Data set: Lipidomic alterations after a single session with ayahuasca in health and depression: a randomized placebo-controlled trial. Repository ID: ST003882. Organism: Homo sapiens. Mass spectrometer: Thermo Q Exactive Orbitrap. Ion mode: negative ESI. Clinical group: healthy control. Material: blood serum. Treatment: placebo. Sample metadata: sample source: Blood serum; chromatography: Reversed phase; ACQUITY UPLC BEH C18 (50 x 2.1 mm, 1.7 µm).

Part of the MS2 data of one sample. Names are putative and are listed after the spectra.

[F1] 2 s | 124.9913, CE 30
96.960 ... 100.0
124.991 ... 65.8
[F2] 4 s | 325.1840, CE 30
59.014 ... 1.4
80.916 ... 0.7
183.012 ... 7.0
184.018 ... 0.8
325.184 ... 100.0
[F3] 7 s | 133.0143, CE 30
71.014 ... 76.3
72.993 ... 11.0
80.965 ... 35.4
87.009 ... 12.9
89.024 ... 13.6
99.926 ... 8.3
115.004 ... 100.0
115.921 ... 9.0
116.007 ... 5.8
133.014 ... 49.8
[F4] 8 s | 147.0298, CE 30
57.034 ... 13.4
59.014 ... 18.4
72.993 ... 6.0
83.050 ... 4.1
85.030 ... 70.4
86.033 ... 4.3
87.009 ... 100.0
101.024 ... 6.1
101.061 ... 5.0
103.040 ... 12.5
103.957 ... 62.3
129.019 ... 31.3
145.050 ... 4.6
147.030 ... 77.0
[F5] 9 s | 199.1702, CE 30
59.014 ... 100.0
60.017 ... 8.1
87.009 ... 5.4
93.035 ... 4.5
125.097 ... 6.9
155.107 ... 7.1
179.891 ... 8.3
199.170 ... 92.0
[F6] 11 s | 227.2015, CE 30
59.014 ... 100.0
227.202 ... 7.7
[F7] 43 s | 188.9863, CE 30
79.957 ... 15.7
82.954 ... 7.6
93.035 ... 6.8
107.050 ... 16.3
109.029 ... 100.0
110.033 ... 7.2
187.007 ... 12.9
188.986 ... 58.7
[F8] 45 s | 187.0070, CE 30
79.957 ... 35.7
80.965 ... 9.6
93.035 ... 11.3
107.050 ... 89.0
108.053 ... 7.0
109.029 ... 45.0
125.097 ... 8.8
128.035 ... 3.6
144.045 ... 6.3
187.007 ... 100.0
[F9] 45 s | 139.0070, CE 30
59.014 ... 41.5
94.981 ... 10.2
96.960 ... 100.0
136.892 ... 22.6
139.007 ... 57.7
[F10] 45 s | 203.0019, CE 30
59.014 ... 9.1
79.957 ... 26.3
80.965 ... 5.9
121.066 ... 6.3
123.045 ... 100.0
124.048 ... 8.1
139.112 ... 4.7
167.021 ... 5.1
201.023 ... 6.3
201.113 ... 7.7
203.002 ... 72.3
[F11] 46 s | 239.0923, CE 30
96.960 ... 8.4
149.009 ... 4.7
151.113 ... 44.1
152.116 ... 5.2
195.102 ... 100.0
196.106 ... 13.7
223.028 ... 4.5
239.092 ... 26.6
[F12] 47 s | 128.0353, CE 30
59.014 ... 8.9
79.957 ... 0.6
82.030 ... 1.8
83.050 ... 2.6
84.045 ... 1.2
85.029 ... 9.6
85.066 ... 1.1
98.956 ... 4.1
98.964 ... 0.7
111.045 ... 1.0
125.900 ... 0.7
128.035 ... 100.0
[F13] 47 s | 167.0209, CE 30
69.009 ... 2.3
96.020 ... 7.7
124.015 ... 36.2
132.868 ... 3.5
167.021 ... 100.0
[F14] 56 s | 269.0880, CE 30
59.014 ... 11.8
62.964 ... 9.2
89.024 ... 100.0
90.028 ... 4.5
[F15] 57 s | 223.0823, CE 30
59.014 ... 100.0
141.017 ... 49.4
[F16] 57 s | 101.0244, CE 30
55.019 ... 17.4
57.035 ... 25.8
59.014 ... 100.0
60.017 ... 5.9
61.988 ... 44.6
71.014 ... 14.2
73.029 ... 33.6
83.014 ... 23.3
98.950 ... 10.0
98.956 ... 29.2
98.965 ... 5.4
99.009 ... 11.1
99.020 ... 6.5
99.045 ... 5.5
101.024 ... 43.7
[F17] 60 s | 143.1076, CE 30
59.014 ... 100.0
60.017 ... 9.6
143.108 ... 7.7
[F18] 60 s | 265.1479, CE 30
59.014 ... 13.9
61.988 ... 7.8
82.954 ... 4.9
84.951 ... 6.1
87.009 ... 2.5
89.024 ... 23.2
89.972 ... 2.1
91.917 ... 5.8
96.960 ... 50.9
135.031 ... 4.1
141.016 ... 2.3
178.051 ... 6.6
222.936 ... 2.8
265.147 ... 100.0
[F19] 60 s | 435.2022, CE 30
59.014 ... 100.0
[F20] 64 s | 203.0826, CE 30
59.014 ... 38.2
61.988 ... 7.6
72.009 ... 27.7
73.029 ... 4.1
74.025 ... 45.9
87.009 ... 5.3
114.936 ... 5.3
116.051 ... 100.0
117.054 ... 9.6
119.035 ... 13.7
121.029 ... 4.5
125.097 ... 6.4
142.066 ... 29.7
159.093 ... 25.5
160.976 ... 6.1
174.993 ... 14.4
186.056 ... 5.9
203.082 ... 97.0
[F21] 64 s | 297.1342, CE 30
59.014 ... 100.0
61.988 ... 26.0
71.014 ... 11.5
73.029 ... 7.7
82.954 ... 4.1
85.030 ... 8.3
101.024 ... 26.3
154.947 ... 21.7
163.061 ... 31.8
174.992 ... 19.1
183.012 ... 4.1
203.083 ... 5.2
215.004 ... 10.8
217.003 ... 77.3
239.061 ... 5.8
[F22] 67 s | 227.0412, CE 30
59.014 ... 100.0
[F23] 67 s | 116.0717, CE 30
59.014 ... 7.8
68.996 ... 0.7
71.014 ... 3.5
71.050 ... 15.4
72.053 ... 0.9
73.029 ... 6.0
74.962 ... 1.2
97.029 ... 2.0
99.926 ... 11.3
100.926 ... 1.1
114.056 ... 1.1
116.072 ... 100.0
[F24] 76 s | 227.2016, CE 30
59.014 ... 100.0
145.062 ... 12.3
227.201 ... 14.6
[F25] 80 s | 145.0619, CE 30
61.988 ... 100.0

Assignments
F1 (124.9913): [M-H]- of C2H6O4S: Ethyl sulfate, CCOS(=O)(=O)O. Likely class: Organic sulfuric acids and derivatives.
Possible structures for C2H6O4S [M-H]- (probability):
Ethyl sulfate, CCOS(=O)(=O)O 0.96
something else 0.04
Annotated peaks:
96.960 HO4S- hydrogen sulfate
124.991 precursor
F2 (325.1840): Likely formula C18H30O3S ([M-H]-, ion C18H29O3S-). Likely class: Benzene and substituted derivatives. Confidence 0.97.
Possible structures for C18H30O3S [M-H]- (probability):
4-dodecan-3-ylbenzenesulfonic acid, CCCCCCCCCC(CC)c1ccc(S(=O)(=O)O)cc1 0.17
4-dodecan-2-ylbenzenesulfonic acid, CCCCCCCCCCC(C)c1ccc(S(=O)(=O)O)cc1 0.11
Dodecylbenzenesulfonic acid, CCCCCCCCCCCCc1ccc(S(=O)(=O)O)cc1 0.11
4-dodecan-4-ylbenzenesulfonic acid, CCCCCCCCC(CCC)c1ccc(S(=O)(=O)O)cc1 0.04
4-dodecan-5-ylbenzenesulfonic acid, CCCCCCCC(CCCC)c1ccc(S(=O)(=O)O)cc1 0.03
something else 0.54
Annotated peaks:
59.014 C2H3O2-
183.012 C8H7O3S- (C10H22 lost)
325.184 precursor
F3 (133.0143): Ion formula C4H5O5-; adduct and structure open. Confidence 1.00.
Annotated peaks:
71.014 C3H3O2- (CH2O3 lost)
72.993 C2HO3- (C2H4O2 lost)
87.009 C3H3O3- (CH2O2 lost)
89.024 C3H5O3- (CO2 lost)
115.004 C4H3O4- (H2O lost)
133.014 precursor
F4 (147.0298): Ion formula C5H7O5-; adduct and structure open. Likely class: Fatty Acyls.
Annotated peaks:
57.034 C3H5O- (C2H2O4 lost)
59.014 C2H3O2- (C3H4O3 lost)
72.993 C2HO3- (C3H6O2 lost)
85.030 C4H5O2- (CH2O3 lost)
87.009 C3H3O3- (C2H4O2 lost)
101.024 C4H5O3- (CH2O2 lost)
103.040 C4H7O3- (CO2 lost)
129.019 C5H5O4- (H2O lost)
147.030 precursor
F5 (199.1702): Likely formula C12H24O2 ([M-H]-, ion C12H23O2-).
Possible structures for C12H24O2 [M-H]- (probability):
Decyl acetate, CCCCCCCCCCOC(C)=O 0.28
Methyl undecanoate, CCCCCCCCCCC(=O)OC 0.05
Ethyl decanoate, CCCCCCCCCC(=O)OCC 0.04
Octyl isobutyrate, CCCCCCCCOC(=O)C(C)C 0.03
something else 0.60
Annotated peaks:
59.014 C2H3O2- (C10H20 lost)
125.097 C8H13O- (C4H10O lost)
155.107 C9H15O2- (C3H8 lost)
199.170 precursor
F6 (227.2015): Likely formula C14H28O2 ([M-H]-, ion C14H27O2-). Likely class: Fatty Acyls. Confidence 0.98.
Possible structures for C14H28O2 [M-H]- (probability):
Dodecyl acetate, CCCCCCCCCCCCOC(C)=O 0.45
something else 0.55
Annotated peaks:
59.014 C2H3O2- (C12H24 lost)
227.202 precursor
F7 (188.9863): Likely formula C6H6O5S ([M-H]-, ion C6H5O5S-). Confidence 0.96.
Possible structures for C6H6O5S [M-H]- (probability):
Pyrocatechol sulfate, O=S(=O)(O)Oc1ccccc1O 0.45
Quinol sulfate, O=S(=O)(O)Oc1ccc(O)cc1 0.05
2,6-dioxocyclohex-3-ene-1-sulfonic acid, O=C1C=CCC(=O)C1S(=O)(=O)O 0.03
something else 0.47
Annotated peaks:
93.035 C6H5O- (O4S lost)
109.029 C6H5O2- (SO3 lost)
188.986 precursor
F8 (187.0070): Likely formula C7H8O4S ([M-H]-, ion C7H7O4S-). Likely class: Organic sulfuric acids and derivatives. Confidence 0.99.
Possible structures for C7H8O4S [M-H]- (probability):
p-Cresol sulfate, Cc1ccc(OS(=O)(=O)O)cc1 0.23
o-cresol sulfate, Cc1ccccc1OS(=O)(=O)O 0.07
(3-methylphenyl) hydrogen sulfate, Cc1cccc(OS(=O)(=O)O)c1 0.03
something else 0.67
Annotated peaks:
80.965 HO3S- (C7H6O lost)
93.035 C6H5O- (CH2O3S lost)
107.050 C7H7O- (SO3 lost)
109.029 C6H5O2- (CH2O2S lost)
187.007 precursor
F9 (139.0070): Likely formula C3H8O4S ([M-H]-, ion C3H7O4S-). Confidence 0.87.
Annotated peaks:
59.014 C2H3O2- (CH4O2S lost)
94.981 CH3O3S- (C2H4O lost)
96.960 HO4S- (C3H6 lost)
139.007 precursor
F10 (203.0019): Ion formula C7H7O5S-; adduct and structure open. Likely class: Organic sulfuric acids and derivatives. Confidence 1.00.
Annotated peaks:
59.014 C2H3O2- (C5H4O3S lost)
80.965 HO3S- (C7H6O2 lost)
123.045 C7H7O2- (SO3 lost)
203.002 precursor
F11 (239.0923): Likely formula C12H16O5 ([M-H]-, ion C12H15O5-).
Possible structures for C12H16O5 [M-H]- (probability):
CMPF, CCCc1oc(CCC(=O)O)c(C(=O)O)c1C 0.31
3,4-dimethyl-5-carboxyethyl-2-furanpropanoic acid, Cc1c(CCC(=O)O)oc(CCC(=O)O)c1C 0.17
2-carboxyethyl-5-furanpentanoic acid, O=C(O)CCCCc1ccc(CCC(=O)O)o1 0.05
something else 0.47
Annotated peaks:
151.113 C10H15O- (C2O4 lost)
195.102 C11H15O3- (CO2 lost)
239.092 precursor
F12 (128.0353): Ion formula C5H6NO3-; adduct and structure open. Confidence 1.00.
Annotated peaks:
59.014 C2H3O2- (C3H3NO lost)
82.030 C4H4NO- (CH2O2 lost)
84.045 C4H6NO- (CO2 lost)
85.029 C4H5O2- (HNCO lost)
128.035 precursor
F13 (167.0209): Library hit: Uric acid; C5H4N4O3; [M-H]-; c1(=O)[nH]c(=O)c2[nH]c(=O)[nH]c2[nH]1.
Annotated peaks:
69.009 C2HN2O- (C3H2N2O2 lost)
96.020 C3H2N3O- (C2HNO2 lost)
124.015 C4H2N3O2- (HNCO lost)
167.021 precursor
F14 (269.0880): Ion formula C9H17O9-; adduct and structure open.
Annotated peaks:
59.014 C2H3O2-
89.024 C3H5O3- (C6H12O6 lost)
F15 (223.0823): Ion formula C8H15O7-; adduct and structure open.
Possible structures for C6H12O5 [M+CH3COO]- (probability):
Rhamnose, CC1OC(O)C(O)C(O)C1O 0.48
1,5-anhydro-glucitol, OCC1OCC(O)C(O)C1O 0.08
something else 0.44
Annotated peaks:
59.014 C2H3O2- (C6H12O5 lost)
F16 (101.0244): Ion formula C4H5O3-; adduct and structure open. Confidence 1.00.
Annotated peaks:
55.019 C3H3O- (CH2O2 lost)
57.035 C3H5O- (CO2 lost)
59.014 C2H3O2- (C2H2O lost)
71.014 C3H3O2- (CH2O lost)
73.029 C3H5O2- (CO lost)
83.014 C4H3O2- (H2O lost)
101.024 precursor
F17 (143.1076): Likely formula C8H16O2 ([M-H]-, ion C8H15O2-). Confidence 0.93.
Possible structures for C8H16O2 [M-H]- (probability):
Hexyl acetate, CCCCCCOC(C)=O 0.26
something else 0.74
Annotated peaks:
59.014 C2H3O2- (C6H12 lost)
143.108 precursor
F18 (265.1479): Ion formula C12H25O4S-; adduct and structure open. Likely class: Organic sulfuric acids and derivatives.
Annotated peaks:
59.014 C2H3O2-
87.009 C3H3O3- (C9H22OS lost)
89.024 C3H5O3- (C9H20OS lost)
96.960 HO4S- (C12H24 lost)
265.147 precursor
F19 (435.2022): Ion formula C23H31O8-; adduct and structure open.
Annotated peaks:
59.014 C2H3O2-
F20 (203.0826): Formula C11H12N2O2, ion [M-H]-. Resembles Tryptophan (NC(Cc1c[nH]c2ccccc12)C(=O)O) but not peak for peak; possibly an isomer. (Indoles and derivatives).
Annotated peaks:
72.009 C2H2NO2- (C9H9N lost)
74.025 C2H4NO2- (C9H7N lost)
116.051 C8H6N- (C3H5NO2 lost)
142.066 C10H8N- (CH3NO2 lost)
159.093 C10H11N2- (CO2 lost)
186.056 C11H8NO2- (NH3 lost)
203.082 precursor
F21 (297.1342): Ion formula C15H21O6-; adduct and structure open. Confidence 0.97.
Annotated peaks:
59.014 C2H3O2-
71.014 C3H3O2-
73.029 C3H5O2-
85.030 C4H5O2-
101.024 C4H5O3- (C11H16O3 lost)
163.061 C6H11O5- (C9H10O lost)
F22 (227.0412): Formula only (level 4): C6H12O9, [M-H]-.
Annotated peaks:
59.014 C2H3O2- (C4H8O7 lost)
F23 (116.0717): Likely formula C5H11NO2 ([M-H]-, ion C5H10NO2-). Confidence 0.97.
Annotated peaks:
59.014 C2H3O2- (C3H7N lost)
71.014 C3H3O2- (C2H7N lost)
71.050 C4H7O- (CH3NO lost)
73.029 C3H5O2- (C2H5N lost)
116.072 precursor
F24 (227.2016): Likely formula C14H28O2 ([M-H]-, ion C14H27O2-). Likely class: Fatty Acyls.
Possible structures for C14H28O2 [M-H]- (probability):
Dodecyl acetate, CCCCCCCCCCCCOC(C)=O 0.45
something else 0.55
Annotated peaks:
59.014 C2H3O2- (C12H24 lost)
227.201 precursor
F25 (145.0619): Ion formula C5H9N2O3-; adduct and structure open.
